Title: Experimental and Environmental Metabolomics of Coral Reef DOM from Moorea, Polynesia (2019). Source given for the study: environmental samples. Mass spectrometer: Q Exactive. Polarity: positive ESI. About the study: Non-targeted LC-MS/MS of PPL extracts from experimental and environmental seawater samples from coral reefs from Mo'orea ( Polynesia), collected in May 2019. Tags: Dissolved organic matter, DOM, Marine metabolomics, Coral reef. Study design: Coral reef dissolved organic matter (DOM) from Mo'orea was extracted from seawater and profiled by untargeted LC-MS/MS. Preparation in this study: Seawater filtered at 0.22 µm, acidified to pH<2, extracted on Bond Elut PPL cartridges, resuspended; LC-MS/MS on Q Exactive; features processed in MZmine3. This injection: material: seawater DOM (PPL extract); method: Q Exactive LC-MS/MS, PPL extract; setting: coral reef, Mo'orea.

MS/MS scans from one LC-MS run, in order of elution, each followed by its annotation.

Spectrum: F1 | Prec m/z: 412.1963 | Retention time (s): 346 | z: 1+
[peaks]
• 377.160;100 C20H25O7+ (H2O + NH3 lost)
• 359.150;62
• 395.172;59
• 331.155;55
• 313.145;39
• 201.113;37 C10H17O4+
• 349.166;36
• 285.150;29 C18H21O3+
• 359.187;23
• 317.140;23
• 303.160;21 C18H23O4+
• 271.134;20
• 341.139;20 C20H21O5+ (H9NO3 lost)
• 299.129;18
• 229.123;17 C15H17O2+
• 289.145;17
• 335.151;16
• 95.049;16 C6H7O+
• 267.139;15 C18H19O2+
• 109.065;15 C7H9O+
• 377.198;15
• 243.138;15 C16H19O2+
C20H30NO8+; most likely C20H26O8 as [M+NH4]+. No structure assigned. Estimated probability 0.97.

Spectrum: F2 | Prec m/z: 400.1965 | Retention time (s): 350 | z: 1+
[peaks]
• 87.044;100 C4H7O2+
• 347.186;52
• 365.160;37 C19H25O7+ (H2O + NH3 lost)
• 89.060;36 C4H9O2+
• 319.155;23 C18H23O5+ (CH7NO3 lost)
• 133.086;22 C6H13O3+
• 347.149;22 C19H23O6+ (2 H2O + NH3 lost)
• 365.198;18
• 329.176;15
• 301.144;15 C18H21O4+ (CH9NO4 lost)
• 233.117;14 C14H17O3+
• 383.171;14 C19H27O8+ (NH3 lost)
• 337.165;13 C18H25O6+ (CH5NO2 lost)
• 273.149;12 C17H21O3+
• 115.075;12 C6H11O2+
• 191.107;10 C12H15O2+
• 305.139;9 C17H21O5+ (C2H9NO3 lost)
• 165.091;9 C10H13O2+
• 329.139;9 C19H21O5+ (H9NO3 lost)
• 311.165;9
• 259.133;8 C16H19O3+
• 135.080;8 C9H11O+
C19H30NO8+; most likely C19H26O8 as [M+NH4]+. No structure assigned. Estimated probability 0.97.

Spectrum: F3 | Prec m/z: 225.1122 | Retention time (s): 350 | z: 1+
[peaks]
• 97.028;100 C5H5O2+
• 123.080;90 C8H11O+
• 119.086;63 C9H11+
• 133.101;59 C10H13+ (C2H4O4 lost)
• 151.112;56 C10H15O+ (C2H2O3 lost)
• 147.117;53 C11H15+ (CH2O4 lost)
• 165.091;50 C10H13O2+ (C2H4O2 lost)
• 121.101;48
• 207.138;45
• 93.070;44 C7H9+
• 147.080;42 C10H11O+ (C2H6O3 lost)
• 109.065;41 C7H9O+
• 109.101;34 C8H13+
• 167.070;31 C9H11O3+ (C3H6O lost)
• 105.070;30 C8H9+
• 179.107;28 C11H15O2+ (CH2O2 lost)
• 165.128;28
• 107.086;28 C8H11+
• 95.086;26 C7H11+
• 161.096;25 C11H13O+ (CH2O2 + H2O lost)
• 137.096;25 C9H13O+ (C3H4O3 lost)
• 149.096;23 C10H13O+ (C2H4O3 lost)
Composition C12H17O4+; not identified further. Estimated probability 0.99.

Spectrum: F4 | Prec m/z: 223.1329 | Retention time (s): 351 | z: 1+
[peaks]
• 107.086;100 C8H11+
• 163.112;76 C11H15O+ (C2H4O2 lost)
• 223.133;61 precursor
• 205.122;57 C13H17O2+ (H2O lost)
• 125.096;50 C8H13O+ (C5H6O2 lost)
• 159.117;40
• 181.122;36
• 83.086;35 C6H11+
• 177.127;30 C12H17O+ (CH2O2 lost)
• 121.101;27
• 163.075;27 C10H11O2+ (C3H8O lost)
• 119.086;26 C9H11+
• 145.101;25 C11H13+ (C2H6O3 lost)
• 109.065;22 C7H9O+
• 97.028;21 C5H5O2+
• 165.091;20
• 135.117;19 C10H15+ (C3H4O3 lost)
• 137.096;19 C9H13O+ (C4H6O2 lost)
• 135.080;18 C9H11O+ (C4H8O2 lost)
• 149.096;17 C10H13O+ (C3H6O2 lost)
• 93.070;17 C7H9+
• 105.070;16 C8H9+
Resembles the [M+H-H2O]+ spectrum of 2-(6-hydroxy-6-methyloctyl)-2H-furan-5-one (CCC(C)(O)CCCCCC1C=CC(=O)O1, m/z 209.1536); the precursor differs by +O -H2. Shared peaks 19, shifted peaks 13. Ion formula C13H19O3+. Treat the relationship as a lead only.

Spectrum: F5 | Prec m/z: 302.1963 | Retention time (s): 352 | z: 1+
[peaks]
• 267.159;100 C15H23O4+ (H2O + NH3 lost)
• 221.154;79 C14H21O2+ (CH7NO3 lost)
• 135.080;77 C9H11O+
• 249.149;56 C15H21O3+ (2 H2O + NH3 lost)
• 139.075;46 C8H11O2+
• 195.138;43 C12H19O2+
• 241.143;37 C13H21O4+ (C2H7NO lost)
• 203.143;36 C14H19O+ (CH9NO4 lost)
• 165.091;30 C10H13O2+
• 231.138;30 C15H19O2+ (H9NO3 lost)
• 285.170;29 C15H25O5+ (NH3 lost)
• 175.148;21 C13H19+
• 107.086;18 C8H11+
• 267.124;17
• 119.086;17 C9H11+
• 93.070;16 C7H9+
• 151.075;16 C9H11O2+
• 223.133;15 C13H19O3+ (C2H9NO2 lost)
• 221.120;14
• 95.086;14 C7H11+
• 177.127;14 C12H17O+
• 249.112;14
Composition C15H28NO5+; not identified further. Estimated probability 1.00.

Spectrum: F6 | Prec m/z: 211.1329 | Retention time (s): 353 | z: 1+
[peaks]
• 133.101;100 C10H13+ (C2H6O3 lost)
• 105.070;82 C8H9+
• 99.044;78 C5H7O2+
• 95.049;71 C6H7O+
• 109.101;67 C8H13+
• 165.091;67 C10H13O2+ (C2H6O lost)
• 151.112;54 C10H15O+ (C2H4O2 lost)
• 147.080;54 C10H11O+ (C2H8O2 lost)
• 107.086;49 C8H11+
• 133.065;44 C9H9O+ (C3H10O2 lost)
• 161.060;38
• 109.065;34 C7H9O+
• 93.070;31 C7H9+
• 81.070;29 C6H9+
• 143.081;29
• 135.080;28 C9H11O+ (C3H8O2 lost)
• 179.070;27
• 149.060;25 C9H9O2+ (C3H10O lost)
• 119.086;25 C9H11+ (C3H8O3 lost)
• 193.122;24 C12H17O2+ (H2O lost)
• 95.086;24 C7H11+
• 85.065;23 C5H9O+
Precursor ion composition C12H19O3+; no structure assigned.

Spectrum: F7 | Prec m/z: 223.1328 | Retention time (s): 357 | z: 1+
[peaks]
• 107.086;100 C8H11+
• 223.133;81 precursor
• 163.112;61 C11H15O+ (C2H4O2 lost)
• 205.122;56 C13H17O2+ (H2O lost)
• 125.096;46 C8H13O+ (C5H6O2 lost)
• 181.122;37
• 159.117;36
• 83.086;34 C6H11+
• 145.101;33 C11H13+ (C2H6O3 lost)
• 119.086;33 C9H11+
• 121.101;29
• 177.127;28 C12H17O+ (CH2O2 lost)
• 135.117;24 C10H15+ (C3H4O3 lost)
• 83.049;22 C5H7O+
• 187.112;22 C13H15O+ (2 H2O lost)
• 149.096;22 C10H13O+ (C3H6O2 lost)
• 163.076;21 C10H11O2+ (C3H8O lost)
• 93.070;21 C7H9+
• 109.065;21 C7H9O+
• 123.080;21 C8H11O+
• 167.070;20 C9H11O3+ (C4H8 lost)
• 165.091;20
Level 3: related to the [M+H-H2O]+ ion of 2-(6-hydroxy-6-methyloctyl)-2H-furan-5-one, CCC(C)(O)CCCCCC1C=CC(=O)O1, with +O -H2 (+13.9793 Da). (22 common, 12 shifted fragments) That gives C13H19O3+. Treat the relationship as a lead only.

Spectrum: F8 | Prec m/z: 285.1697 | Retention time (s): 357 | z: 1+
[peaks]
• 221.154;100 C14H21O2+ (CH2O2 + H2O lost)
• 139.075;62 C8H11O2+
• 203.143;62 C14H19O+ (CH6O4 lost)
• 249.149;55 C15H21O3+ (2 H2O lost)
• 165.091;54 C10H13O2+
• 195.138;45 C12H19O2+ (C3H6O3 lost)
• 175.148;41 C13H19+
• 267.159;39 C15H23O4+ (H2O lost)
• 231.138;37 C15H19O2+ (3 H2O lost)
• 93.070;35 C7H9+
• 119.086;30 C9H11+
• 107.086;29 C8H11+
• 81.070;26 C6H9+
• 95.086;26 C7H11+
• 123.080;23 C8H11O+
• 121.101;20
• 241.143;19
• 147.081;18 C10H11O+
• 133.101;17 C10H13+
• 135.080;15 C9H11O+
• 161.096;15
• 109.065;14 C7H9O+
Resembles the [M+H]+ spectrum of Verrucarol (CC1=CC2OC3CC(O)C(C)(C2(CO)CC1)C31CO1, m/z 267.1591); the precursor differs by +H2O. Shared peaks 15, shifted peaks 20. Ion formula C15H25O5+. Suggests water added: a hydrated form, or a less dehydrated ion of the same compound. The link is tentative.

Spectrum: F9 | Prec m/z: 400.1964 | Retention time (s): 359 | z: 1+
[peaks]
• 365.159;100 C19H25O7+ (H2O + NH3 lost)
• 89.060;68 C4H9O2+
• 319.154;68 C18H23O5+ (CH7NO3 lost)
• 347.148;63 C19H23O6+ (2 H2O + NH3 lost)
• 347.186;61
• 365.197;60
• 319.191;55
• 115.075;54 C6H11O2+
• 301.144;51 C18H21O4+ (CH9NO4 lost)
• 383.170;46 C19H27O8+ (NH3 lost)
• 337.165;43 C18H25O6+ (CH5NO2 lost)
• 133.086;42 C6H13O3+
• 329.175;39
• 103.039;36 C4H7O3+
• 273.149;35 C17H21O3+
• 301.180;34
• 97.065;33 C6H9O+
• 305.139;30 C17H21O5+ (C2H9NO3 lost)
• 329.138;30 C19H21O5+ (H9NO3 lost)
• 87.044;30 C4H7O2+
• 259.133;28 C16H19O3+
• 283.170;25
C19H30NO8+; most likely C19H26O8 as [M+NH4]+. No structure assigned. Estimated probability 0.95.

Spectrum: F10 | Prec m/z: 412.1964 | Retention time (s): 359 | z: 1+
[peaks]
• 377.159;100 C20H25O7+ (H2O + NH3 lost)
• 331.154;58 C19H23O5+ (CH7NO3 lost)
• 359.149;56 C20H23O6+ (2 H2O + NH3 lost)
• 395.170;51 C20H27O8+ (NH3 lost)
• 349.165;41 C19H25O6+ (CH5NO2 lost)
• 313.144;34 C19H21O4+ (CH9NO4 lost)
• 285.149;29 C18H21O3+
• 359.187;26
• 303.159;25 C18H23O4+
• 317.138;21 C18H21O5+ (C2H9NO3 lost)
• 341.138;20 C20H21O5+ (H9NO3 lost)
• 271.133;19 C17H19O3+
• 377.198;18
• 267.138;17 C18H19O2+
• 341.176;15
• 243.138;15 C16H19O2+
• 299.128;15 C18H19O4+
• 109.065;14 C7H9O+
• 313.180;14
• 257.154;14 C17H21O2+
• 173.096;14 C12H13O+
• 171.117;14 C13H15+
C20H30NO8+; most likely C20H26O8 as [M+NH4]+. No structure assigned. Estimated probability 0.97.

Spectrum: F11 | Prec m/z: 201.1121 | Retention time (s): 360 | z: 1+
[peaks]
• 169.086;100 C9H13O3+ (CH4O lost)
• 141.091;54 C8H13O2+ (C2H4O2 lost)
• 95.086;45 C7H11+
• 123.080;40 C8H11O+ (C2H6O3 lost)
• 151.075;34 C9H11O2+ (CH6O2 lost)
• 187.096;8 C9H15O4+ (CH2 lost)
• 155.107;7 C9H15O2+ (CH2O2 lost)
• 81.070;6 C6H9+
• 105.070;5 C8H9+ (C2H8O4 lost)
• 109.065;3
• 97.101;2
• 107.085;2
• 133.065;2
• 99.044;1
• 79.054;1
• 137.132;1
• 85.028;1
• 109.101;1
• 113.096;1
• 93.070;1
Composition C10H17O4+; not identified further. Estimated probability 1.00.

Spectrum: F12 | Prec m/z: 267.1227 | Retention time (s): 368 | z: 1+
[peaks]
• 249.112;100 C14H17O4+ (H2O lost)
• 267.123;47 precursor
• 231.102;46 C14H15O3+ (2 H2O lost)
• 99.044;35 C5H7O2+
• 203.107;29 C13H15O2+ (CH2O2 + H2O lost)
• 151.075;27 C9H11O2+
• 250.144;27
• 109.065;25 C7H9O+
• 249.149;23
• 203.143;20
• 221.118;19 C13H17O3+ (CH2O2 lost)
• 137.060;18 C8H9O2+
• 231.137;16
• 189.091;16 C12H13O2+ (C2H6O3 lost)
• 175.112;14 C12H15O+ (C2H4O4 lost)
• 161.096;14 C11H13O+
• 133.101;12 C10H13+
• 193.050;12 C10H9O4+ (C4H10O lost)
• 221.153;12
• 107.086;11 C8H11+
• 165.091;11 C10H13O2+
• 189.127;11 C13H17O+ (CH2O4 lost)
Composition C14H19O5+; not identified further. Estimated probability 0.99.

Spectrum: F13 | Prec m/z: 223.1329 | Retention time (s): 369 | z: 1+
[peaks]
• 163.112;100 C11H15O+ (C2H4O2 lost)
• 167.070;40 C9H11O3+ (C4H8 lost)
• 205.122;38 C13H17O2+ (H2O lost)
• 107.086;36 C8H11+
• 121.101;36
• 223.132;35 precursor
• 145.101;34 C11H13+ (C2H6O3 lost)
• 149.096;24 C10H13O+ (C3H6O2 lost)
• 125.060;23 C7H9O2+ (C6H10O lost)
• 135.117;21 C10H15+ (C3H4O3 lost)
• 177.127;21 C12H17O+ (CH2O2 lost)
• 119.086;21 C9H11+
• 93.070;19 C7H9+
• 159.117;18 C12H15+ (CH2O2 + H2O lost)
• 123.080;17 C8H11O+
• 105.070;16 C8H9+
• 163.075;15 C10H11O2+ (C3H8O lost)
• 181.122;15
• 135.080;14 C9H11O+ (C4H8O2 lost)
• 95.086;14 C7H11+
• 131.086;13 C10H11+ (C3H8O3 lost)
• 109.065;13 C7H9O+
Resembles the [M+H]+ spectrum of Eremofortin B (C=C(C)C1CC2(C)C(=CC1=O)C1OC1C(O)C2C, m/z 249.1485); the precursor differs by -C2H2. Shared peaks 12, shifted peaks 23. Formula C13H18O3, [M+H]+. The link is tentative.

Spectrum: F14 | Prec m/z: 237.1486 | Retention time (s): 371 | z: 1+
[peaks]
• 237.148;100 precursor
• 159.117;30 C12H15+ (C2H6O3 lost)
• 181.086;15 C10H13O3+ (C4H8 lost)
• 177.127;10 C12H17O+ (C2H4O2 lost)
• 163.075;10 C10H11O2+ (C4H10O lost)
• 219.138;10 C14H19O2+ (H2O lost)
• 137.060;6 C8H9O2+
• 135.080;6 C9H11O+
• 121.065;6 C8H9O+
• 109.065;5 C7H9O+
• 131.085;5 C10H11+
• 93.070;4 C7H9+
• 99.044;4 C5H7O2+
• 139.075;4 C8H11O2+ (C6H10O lost)
• 133.101;4 C10H13+
• 173.132;3 C13H17+ (CH2O2 + H2O lost)
• 119.085;3 C9H11+
• 107.085;3 C8H11+
• 161.096;3 C11H13O+ (C3H8O2 lost)
• 201.127;3 C14H17O+ (2 H2O lost)
• 121.101;3
• 191.143;3 C13H19O+ (CH2O2 lost)
C14H21O3+; most likely C14H20O3 as [M+H]+. No structure assigned. Estimated probability 0.90.

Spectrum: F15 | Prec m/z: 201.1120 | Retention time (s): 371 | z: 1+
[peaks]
• 101.060;100 C5H9O2+
• 111.044;71 C6H7O2+ (C4H10O2 lost)
• 129.055;60 C6H9O3+ (C4H8O lost)
• 83.049;22 C5H7O+
• 147.065;22 C6H11O4+ (C4H6 lost)
• 95.086;19 C7H11+
• 141.091;12 C8H13O2+ (C2H4O2 lost)
• 123.080;11 C8H11O+ (C2H6O3 lost)
• 81.070;8 C6H9+
• 201.112;6 precursor
• 113.096;6 C7H13O+ (C3H4O3 lost)
• 183.102;6 C10H15O3+ (H2O lost)
• 183.044;6
• 169.086;6 C9H13O3+ (CH4O lost)
• 151.075;5 C9H11O2+ (CH6O2 lost)
• 147.117;4
• 155.107;4
• 99.044;3
• 165.127;3
• 105.070;3
• 97.101;3
• 121.101;3
Composition C10H17O4+; not identified further. Estimated probability 1.00.

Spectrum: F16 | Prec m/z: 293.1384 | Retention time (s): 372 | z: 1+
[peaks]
• 147.080;100 C10H11O+
• 129.066;30
• 275.128;26 C16H19O4+ (H2O lost)
• 101.060;26 C5H9O2+
• 293.139;26 precursor
• 229.123;25 C15H17O2+ (CH2O2 + H2O lost)
• 187.112;22 C13H15O+
• 257.117;22 C16H17O3+ (2 H2O lost)
• 215.107;14 C14H15O2+ (C2H6O3 lost)
• 81.070;14 C6H9+
• 99.044;13 C5H7O2+
• 167.070;13 C9H11O3+
• 109.065;13 C7H9O+
• 201.127;12 C14H17O+ (C2H4O4 lost)
• 275.164;12
• 123.080;12 C8H11O+
• 159.117;12 C12H15+
• 233.117;11 C14H17O3+ (C2H4O2 lost)
• 164.107;11
• 145.101;11 C11H13+
• 85.065;11 C5H9O+
• 173.096;11 C12H13O+
Composition C16H21O5+; not identified further. Estimated probability 0.99.

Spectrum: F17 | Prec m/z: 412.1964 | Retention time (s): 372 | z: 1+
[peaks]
• 377.160;100 C20H25O7+ (H2O + NH3 lost)
• 395.170;62 C20H27O8+ (NH3 lost)
• 331.154;59 C19H23O5+ (CH7NO3 lost)
• 359.149;58 C20H23O6+ (2 H2O + NH3 lost)
• 349.165;42 C19H25O6+ (CH5NO2 lost)
• 313.144;32 C19H21O4+ (CH9NO4 lost)
• 299.164;31 C19H23O3+
• 377.198;30
• 285.149;29 C18H21O3+
• 359.187;29
• 303.159;25 C18H23O4+
• 317.138;24 C18H21O5+ (C2H9NO3 lost)
• 271.133;21 C17H19O3+
• 243.138;19 C16H19O2+
• 299.128;18 C18H19O4+
• 331.191;18
• 107.085;17 C8H11+
• 341.175;17
• 341.138;17 C20H21O5+ (H9NO3 lost)
• 109.065;17 C7H9O+
• 313.180;17
• 99.044;17 C5H7O2+
C20H30NO8+; most likely C20H26O8 as [M+NH4]+. No structure assigned. Estimated probability 0.95.

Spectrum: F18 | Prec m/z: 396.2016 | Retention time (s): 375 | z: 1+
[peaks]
• 361.165;100 C20H25O6+ (H2O + NH3 lost)
• 333.169;85 C19H25O5+ (CH5NO2 lost)
• 379.176;68 C20H27O7+ (NH3 lost)
• 315.159;63 C19H23O4+ (CH7NO3 lost)
• 343.154;56 C20H23O5+ (2 H2O + NH3 lost)
• 179.034;46 C9H7O4+
• 297.149;30 C19H21O3+ (CH9NO4 lost)
• 343.228;27
• 259.097;24
• 361.127;24
• 379.137;23
• 301.144;23 C18H21O4+ (C2H9NO3 lost)
• 269.154;23 C18H21O2+
• 396.204;21 precursor
• 255.138;21 C17H19O2+
• 99.044;20 C5H7O2+
• 325.145;19
• 319.154;19 C18H23O5+ (C2H7NO2 lost)
• 271.169;18 C18H23O2+
• 287.164;18 C18H23O3+
• 173.133;18 C13H17+
• 81.070;18 C6H9+
C20H30NO7+; most likely C20H26O7 as [M+NH4]+. No structure assigned. Estimated probability 0.94.

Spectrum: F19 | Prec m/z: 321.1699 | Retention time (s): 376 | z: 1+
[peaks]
• 321.170;100 precursor
• 303.160;88 C18H23O4+ (H2O lost)
• 87.044;87 C4H7O2+
• 285.149;55 C18H21O3+ (2 H2O lost)
• 257.154;48 C17H21O2+ (CH2O2 + H2O lost)
• 107.086;40 C8H11+
• 243.138;37 C16H19O2+ (C2H6O3 lost)
• 119.086;37 C9H11+
• 95.086;36 C7H11+
• 109.065;34 C7H9O+
• 145.101;34 C11H13+
• 159.117;33 C12H15+
• 161.096;32 C11H13O+
• 157.101;32 C12H13+
• 275.165;32 C17H23O3+ (CH2O2 lost)
• 133.101;32 C10H13+
• 81.070;30 C6H9+
• 201.127;30 C14H17O+
• 105.070;30 C8H9+
• 215.143;29 C15H19O+
• 205.122;29 C13H17O2+
• 135.081;29 C9H11O+
Composition C18H25O5+; not identified further. Estimated probability 0.98.

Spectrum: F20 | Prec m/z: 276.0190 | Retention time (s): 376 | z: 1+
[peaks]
• 172.956;100 C7H3Cl2O+
• 215.998;42 C9H8Cl2NO+ (C2H4O2 lost)
• 258.008;27 C11H10Cl2NO2+ (H2O lost)
• 195.138;10
• 189.982;10 C7H6Cl2NO+ (C4H6O2 lost)
• 163.112;8
• 145.101;5
• 191.107;5
• 223.133;4
• 121.101;4
• 181.122;3
• 209.117;3
• 276.019;3 precursor
• 135.117;2
• 241.144;2
• 119.086;1
C11H12Cl2NO3+; most likely C11H11Cl2NO3 as [M+H]+. No structure assigned. Estimated probability 1.00.
Ranked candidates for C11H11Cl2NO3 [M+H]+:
6% 3-[(2,4-dichlorobenzoyl)amino]butanoic acid, CC(CC(=O)O)NC(=O)c1ccc(Cl)cc1Cl
4% 3-[(2,6-dichlorobenzoyl)amino]butanoic acid, CC(CC(=O)O)NC(=O)c1c(Cl)cccc1Cl
90% not listed

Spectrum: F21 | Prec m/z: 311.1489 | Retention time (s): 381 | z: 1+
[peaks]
• 137.060;100 C8H9O2+
• 233.117;91 C14H17O3+ (C2H6O3 lost)
• 205.122;45 C13H17O2+
• 251.128;36 C14H19O4+ (C2H4O2 lost)
• 167.070;32 C9H11O3+
• 101.060;29 C5H9O2+
• 177.091;22 C11H13O2+
• 257.117;19 C16H17O3+ (3 H2O lost)
• 127.075;18 C7H11O2+
• 109.065;17 C7H9O+
• 275.128;17 C16H19O4+ (2 H2O lost)
• 215.107;16 C14H15O2+ (C2H8O4 lost)
• 97.065;16 C6H9O+
• 187.112;15 C13H15O+
• 102.063;15
• 115.075;14 C6H11O2+
• 293.138;14 C16H21O5+ (H2O lost)
• 125.060;13 C7H9O2+
• 229.123;12 C15H17O2+ (CH6O4 lost)
• 139.075;12 C8H11O2+
• 81.070;11 C6H9+
• 85.065;8 C5H9O+
Composition C16H23O6+; not identified further. Estimated probability 1.00.

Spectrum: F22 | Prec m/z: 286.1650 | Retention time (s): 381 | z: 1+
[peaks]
• 244.155;100 C12H22NO4+ (C2H2O lost)
• 138.091;47 C8H12NO+
• 269.138;24 C14H21O5+ (NH3 lost)
• 115.075;21 C6H11O2+
• 251.128;18 C14H19O4+ (H2O + NH3 lost)
• 180.102;13 C10H14NO2+
• 161.096;12 C11H13O+
• 251.164;12
• 233.154;11
• 169.086;11 C9H13O3+
• 203.000;11
• 209.117;10 C12H17O3+ (C2H7NO2 lost)
• 237.112;10 C13H17O4+ (CH7NO lost)
• 223.133;10 C13H19O3+ (CH5NO2 lost)
• 96.044;10 C5H6NO+
• 191.107;9 C12H15O2+ (C2H9NO3 lost)
• 123.080;9 C8H11O+
• 167.107;8 C10H15O2+
• 100.076;8 C5H10NO+
• 219.102;7 C13H15O3+ (CH9NO2 lost)
• 233.118;7 C14H17O3+ (2 H2O + NH3 lost)
• 205.122;7 C13H17O2+ (CH7NO3 lost)
Composition C14H24NO5+; not identified further. Estimated probability 0.97.

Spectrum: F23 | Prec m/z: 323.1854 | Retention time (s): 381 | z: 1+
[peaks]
• 235.133;100 C14H19O3+ (C4H8O2 lost)
• 323.185;51 precursor
• 151.075;18 C9H11O2+
• 305.175;10 C18H25O4+ (H2O lost)
• 207.138;8 C13H19O2+
• 189.127;8 C13H17O+
• 97.028;6 C5H5O2+
• 175.112;6 C12H15O+
• 217.123;6 C14H17O2+
• 179.070;6 C10H11O3+
• 287.164;4 C18H23O3+ (2 H2O lost)
• 161.096;4 C11H13O+
• 109.065;4
• 305.138;4
• 107.086;3
• 123.080;3
• 173.133;3
• 133.101;3
• 81.070;3
• 171.117;3
• 119.086;3
• 121.101;3
Composition C18H27O5+; not identified further. Estimated probability 1.00.

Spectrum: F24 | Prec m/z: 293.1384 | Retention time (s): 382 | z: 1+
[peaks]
• 101.060;100 C5H9O2+
• 137.060;14 C8H9O2+
• 233.117;10 C14H17O3+ (C2H4O2 lost)
• 205.122;9 C13H17O2+ (C3H4O3 lost)
• 275.129;6 C16H19O4+ (H2O lost)
• 293.138;6 precursor
• 187.112;6 C13H15O+
• 257.118;5 C16H17O3+ (2 H2O lost)
• 229.123;5 C15H17O2+ (CH2O2 + H2O lost)
• 109.065;5 C7H9O+
• 119.086;5 C9H11+
• 177.091;5 C11H13O2+
• 81.070;4 C6H9+
• 215.107;4 C14H15O2+ (C2H6O3 lost)
• 275.165;4
• 159.117;4
• 201.127;4
• 145.101;4
• 93.070;3
• 99.044;3
• 173.096;3
• 167.071;3
Composition C16H21O5+; not identified further. Estimated probability 0.98.

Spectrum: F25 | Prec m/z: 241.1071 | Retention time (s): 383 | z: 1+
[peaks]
• 163.075;100 C10H11O2+ (C2H6O3 lost)
• 135.080;59 C9H11O+
• 167.070;37 C9H11O3+ (C3H6O2 lost)
• 107.086;36 C8H11+
• 191.070;16 C11H11O3+ (CH6O2 lost)
• 139.075;15 C8H11O2+
• 223.097;13 C12H15O4+ (H2O lost)
• 209.081;6 C11H13O4+ (CH4O lost)
• 147.080;6 C10H11O+ (C2H6O4 lost)
• 93.070;6 C7H9+
• 123.080;5 C8H11O+
• 163.112;5 C11H15O+ (CH2O4 lost)
• 223.133;5
• 121.065;4 C8H9O+
• 121.101;4
• 95.086;4 C7H11+
• 119.086;4
• 195.138;4
• 205.123;4
• 81.070;4
• 149.060;4
• 105.070;4
C12H17O5+; most likely C12H16O5 as [M+H]+. No structure assigned. Estimated probability 0.90.
